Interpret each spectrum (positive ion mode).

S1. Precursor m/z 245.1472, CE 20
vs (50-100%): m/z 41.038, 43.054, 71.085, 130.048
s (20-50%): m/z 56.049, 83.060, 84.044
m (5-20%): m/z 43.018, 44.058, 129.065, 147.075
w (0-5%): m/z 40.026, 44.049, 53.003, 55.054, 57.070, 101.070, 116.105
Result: C11H21N2O4+; most likely C11H20N2O4 as [M+H]+. No structure assigned. Class: Carboxylic acids and derivatives. Estimated probability 0.99. Observed at 7.4 min.
Peak formulas, by exact mass: 147.075 C5H11N2O3+ (loss of C6H10O); 130.048 C5H8NO3+ (loss of C6H13NO); 129.065 C5H9N2O2+ (loss of C6H12O2); 101.070 C4H9N2O+ (loss of C7H12O3); 84.044 C4H6NO+ (loss of C7H15NO3); 83.060 C4H7N2+ (loss of C7H14O4); 71.085 C5H11+ (loss of C6H10N2O4); 56.049 C3H6N+ (loss of C8H15NO4); 55.054 C4H7+ (loss of C7H14N2O4); 43.054 C3H7+; 43.018 C2H3O+; 41.038 C3H5+

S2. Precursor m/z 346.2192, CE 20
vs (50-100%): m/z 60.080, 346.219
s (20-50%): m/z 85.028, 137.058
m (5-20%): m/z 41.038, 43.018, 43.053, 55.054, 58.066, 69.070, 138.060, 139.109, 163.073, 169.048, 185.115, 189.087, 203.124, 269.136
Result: Level 3: CAR 10:1;O2 | C17H31NO6 | [M+H]+. Observed at 7.4 min.
Peak formulas, by exact mass: 346.219 precursor; 269.136 C14H21O5+ (loss of C3H11NO); 185.115 C10H17O3+ (loss of C7H15NO3); 169.048 C8H9O4+ (loss of C9H23NO2); 137.058 C8H9O2+; 85.028 C4H5O2+; 69.070 C5H9+; 60.080 C3H10N+; 55.054 C4H7+; 43.053 C3H7+; 43.018 C2H3O+; 41.038 C3H5+

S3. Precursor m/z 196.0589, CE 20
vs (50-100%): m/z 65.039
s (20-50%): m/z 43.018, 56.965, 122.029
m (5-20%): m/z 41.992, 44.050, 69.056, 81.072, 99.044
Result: The ion is C9H10NO4+. Estimated probability 0.96. Observed at 7.4 min.
Peak formulas, by exact mass: 99.044 C5H7O2+ (loss of C4H3NO2); 65.039 C5H5+ (loss of C4H5NO4); 43.018 C2H3O+ (loss of C7H7NO3)

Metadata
Organism or sample type: Homo sapiens
Acquired on: Bruker TIMS tof MS
Sample: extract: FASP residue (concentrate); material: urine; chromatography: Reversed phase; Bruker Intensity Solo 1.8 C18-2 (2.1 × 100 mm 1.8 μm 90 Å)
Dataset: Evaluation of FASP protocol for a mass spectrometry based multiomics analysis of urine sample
